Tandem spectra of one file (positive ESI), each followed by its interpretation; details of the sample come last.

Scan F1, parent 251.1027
88.0392: 27 C3H6NO2+
146.0601: 100 C9H8NO+
161.1073: 2
191.0814: 3
205.0973: 2
205.1336: 3
206.1177: 2
215.0816: 4
219.0767: 3
219.1128: 3
233.0922: 7 C12H13N2O3+ (H2O lost)
233.1286: 10
234.1127: 3
251.1029: 27 C12H15N2O4+ precursor
-> Likely formula C12H14N2O4 ([M+H]+, ion C12H15N2O4+). Estimated probability 0.77. Retention time: 131 s.
Candidates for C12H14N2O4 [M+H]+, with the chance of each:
COC(=O)C(N)CC1(O)C(=O)Nc2ccccc21 (in silico) 10%
other 90%

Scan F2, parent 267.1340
120.0804: 5 C8H10N+
124.0754: 5 C7H10NO+
136.0754: 10 C8H10NO+
177.1382: 5 C11H17N2+ (C2H2O4 lost)
179.0811: 26 C9H11N2O2+ (C4H8O2 lost)
188.0943: 6 C11H12N2O+•
203.1175: 13 C12H15N2O+ (CH2O2 + H2O lost)
205.1333: 18 C12H17N2O+ (CH2O3 lost)
207.1126: 5 C11H15N2O2+ (C2H4O2 lost)
221.1281: 7 C12H17N2O2+ (CH2O2 lost)
231.1124: 39 C13H15N2O2+ (2 H2O lost)
249.1230: 38 C13H17N2O3+ (H2O lost)
250.1070: 5 C13H16NO4+ (NH3 lost)
267.1339: 100 C13H19N2O4+ precursor
-> Likely formula C13H18N2O4 ([M+H]+, ion C13H19N2O4+). Estimated probability 0.72. Retention time: 131 s.

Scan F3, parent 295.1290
217.0965: 8 C12H13N2O2+ (C2H6O3 lost)
231.1121: 5 C13H15N2O2+ (CH2O2 + H2O lost)
233.1276: 5 C13H17N2O2+ (CH2O3 lost)
235.1071: 8 C12H15N2O3+ (C2H4O2 lost)
245.0912: 5 C13H13N2O3+ (CH6O2 lost)
249.1229: 7 C13H17N2O3+ (CH2O2 lost)
250.1068: 5 C13H16NO4+ (CH3NO lost)
259.1068: 6 C14H15N2O3+ (2 H2O lost)
263.1019: 15 C13H15N2O4+ (CH4O lost)
277.0811: 6
277.1177: 30 C14H17N2O4+ (H2O lost)
277.1541: 5
278.1014: 8 C14H16NO5+ (NH3 lost)
295.1281: 100 C14H19N2O5+ precursor
-> Composition C14H19N2O5+; not identified further. Estimated probability 1.00. Retention time: 131 s.

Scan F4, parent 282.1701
100.0751: 1 C5H10NO+
134.0959: 2 C9H12N+
197.0437: 1
208.1327: 2 C12H18NO2+ (C3H6O2 lost)
214.1069: 1 C10H16NO4+ (C5H8 lost)
222.1481: 3 C13H20NO2+ (C2H4O2 lost)
236.1274: 1 C13H18NO3+ (C2H6O lost)
236.1638: 2 C14H22NO2+ (CH2O2 lost)
246.1116: 1
254.1857: 3
264.0856: 2
264.1222: 4
264.1587: 5 C15H22NO3+ (H2O lost)
282.1693: 100 C15H24NO4+ precursor
-> Composition C15H24NO4+; not identified further. Estimated probability 0.97. Retention time: 132 s.
Candidates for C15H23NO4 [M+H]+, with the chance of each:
11-azaartemisinin, CC1CCC2C(C)C(O)=NC3OC4(C)CCC1C32OO4 18%
ethyl 4-[bis(2-hydroxypropyl)amino]benzoate, CCOC(=O)c1ccc(N(CC(C)O)CC(C)O)cc1 10%
CC1CCC2CC(=O)N(C)C3OC4(C)CCC1C23OO4 7%
other 65%

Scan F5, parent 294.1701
101.0592: 2 C5H9O2+
120.0802: 3 C8H10N+
206.1168: 1 C12H16NO2+ (C4H8O2 lost)
220.0959: 1 C12H14NO3+ (C4H10O lost)
220.1324: 2 C13H18NO2+ (C3H6O2 lost)
230.1165: 2 C14H16NO2+ (C2H8O2 lost)
234.1117: 2 C13H16NO3+ (C3H8O lost)
248.0905: 2
248.1273: 2 C14H18NO3+ (C2H6O lost)
276.0858: 2
276.1220: 4
276.1585: 5 C16H22NO3+ (H2O lost)
277.1178: 2
294.1691: 100 C16H24NO4+ precursor
-> Composition C16H24NO4+; not identified further. Estimated probability 0.97. Retention time: 133 s.

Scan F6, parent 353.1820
167.0813: 6 C8H11N2O2+
184.1079: 8 C8H14N3O2+
195.0763: 2 C9H11N2O3+
212.1028: 10 C9H14N3O3+
222.0871: 1 C10H12N3O3+
240.0976: 2 C10H14N3O4+
290.1497: 2 C15H20N3O3+ (CH5NO2 lost)
296.1604: 2 C14H22N3O4+ (C2H3NO lost)
307.1763: 11 C15H23N4O3+ (CH2O2 lost)
308.1603: 4 C15H22N3O4+ (CH3NO lost)
325.1870: 33 C15H25N4O4+ (CO lost)
335.1235: 3
335.1709: 5 C16H23N4O4+ (H2O lost)
353.1817: 100 C16H25N4O5+ precursor
-> Composition C16H25N4O5+; not identified further. Estimated probability 1.00. Retention time: 134 s.

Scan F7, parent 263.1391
74.0597: 6 C3H8NO+
139.0387: 4 C7H7O3+
175.0863: 4 C10H11N2O+ (C4H8O2 lost)
203.0811: 4 C11H11N2O2+ (C3H8O lost)
203.1175: 9 C12H15N2O+ (C2H4O2 lost)
217.0969: 6 C12H13N2O2+ (C2H6O lost)
217.1333: 6 C13H17N2O+ (CH2O2 lost)
218.1172: 3 C13H16NO2+ (CH3NO lost)
231.1125: 14 C13H15N2O2+ (CH4O lost)
235.1438: 3 C13H19N2O2+ (CO lost)
245.0917: 11
245.1282: 14 C14H17N2O2+ (H2O lost)
246.0969: 3
263.1389: 100 C14H19N2O3+ precursor
-> Composition C14H19N2O3+; not identified further. Estimated probability 0.99. Retention time: 134 s.

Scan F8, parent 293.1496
150.0770: 4
205.0968: 5 C11H13N2O2+ (C4H8O2 lost)
219.1125: 3 C12H15N2O2+ (C3H6O2 lost)
231.1126: 3 C13H15N2O2+ (C2H6O2 lost)
231.1487: 3 C14H19N2O+ (CH2O3 lost)
233.0916: 3 C12H13N2O3+ (C3H8O lost)
247.1076: 5 C13H15N2O3+ (C2H6O lost)
247.1439: 5 C14H19N2O2+ (CH2O2 lost)
257.1280: 5 C15H17N2O2+ (2 H2O lost)
261.1228: 5 C14H17N2O3+ (CH4O lost)
275.1024: 10
275.1387: 24 C15H19N2O3+ (H2O lost)
276.1226: 3 C15H18NO4+ (NH3 lost)
293.1494: 100 C15H21N2O4+ precursor
-> Composition C15H21N2O4+; not identified further. Estimated probability 0.98. Retention time: 135 s.

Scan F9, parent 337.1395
120.0804: 3 C8H10N+
259.1079: 4 C14H15N2O3+ (C2H6O3 lost)
273.1236: 3 C15H17N2O3+ (CH2O2 + H2O lost)
275.1390: 4 C15H19N2O3+ (CH2O3 lost)
277.1181: 5 C14H17N2O4+ (C2H4O2 lost)
291.1339: 7 C15H19N2O4+ (CH2O2 lost)
293.1492: 6 C15H21N2O4+ (CO2 lost)
301.1182: 4 C16H17N2O4+ (2 H2O lost)
305.1133: 6 C15H17N2O5+ (CH4O lost)
319.0930: 4
319.1287: 24 C16H19N2O5+ (H2O lost)
319.1659: 5
320.1128: 4 C16H18NO6+ (NH3 lost)
337.1396: 100 C16H21N2O6+ precursor
-> Composition C16H21N2O6+; not identified further. Estimated probability 0.99. Retention time: 136 s.

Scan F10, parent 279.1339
122.0597: 3 C7H8NO+
188.0942: 3 C11H12N2O+•
201.1019: 3 C12H13N2O+ (C2H6O3 lost)
216.1014: 3 C13H14NO2+ (CH5NO2 lost)
217.0968: 9 C12H13N2O2+ (C2H6O2 lost)
219.1126: 4 C12H15N2O2+ (C2H4O2 lost)
233.1280: 5 C13H17N2O2+ (CH2O2 lost)
234.1122: 3 C13H16NO3+ (CH3NO lost)
235.1438: 3 C13H19N2O2+ (CO2 lost)
247.1073: 14 C13H15N2O3+ (CH4O lost)
261.0868: 6
261.1231: 24 C14H17N2O3+ (H2O lost)
262.1069: 3 C14H16NO4+ (NH3 lost)
279.1338: 100 C14H19N2O4+ precursor
-> Composition C14H19N2O4+; not identified further. Estimated probability 0.95. Retention time: 137 s.

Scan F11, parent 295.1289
86.0961: 14 C5H12N+
120.0804: 6 C8H10N+
220.9568: 6
231.1124: 22 C13H15N2O2+ (CH2O2 + H2O lost)
233.1280: 6 C13H17N2O2+ (CH2O3 lost)
235.1073: 6 C12H15N2O3+ (C2H4O2 lost)
249.0690: 7
249.1232: 11 C13H17N2O3+ (CH2O2 lost)
259.1075: 8 C14H15N2O3+ (2 H2O lost)
262.9672: 7
263.1024: 11 C13H15N2O4+ (CH4O lost)
277.1180: 39 C14H17N2O4+ (H2O lost)
277.1551: 6
295.1286: 100 C14H19N2O5+ precursor
-> Composition C14H19N2O5+; not identified further. Estimated probability 1.00. Retention time: 138 s.

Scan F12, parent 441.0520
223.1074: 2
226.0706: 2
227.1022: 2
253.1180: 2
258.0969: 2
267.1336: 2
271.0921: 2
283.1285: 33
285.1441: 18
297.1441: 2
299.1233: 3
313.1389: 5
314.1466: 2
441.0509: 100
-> No annotation. Retention time: 140 s.

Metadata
Acquired on: Orbitrap Fusion Lumos
Preparation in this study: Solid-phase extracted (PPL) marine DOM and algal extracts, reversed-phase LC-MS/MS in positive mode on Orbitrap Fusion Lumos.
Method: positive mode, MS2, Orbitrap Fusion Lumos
Material: marine dissolved organic matter
Project: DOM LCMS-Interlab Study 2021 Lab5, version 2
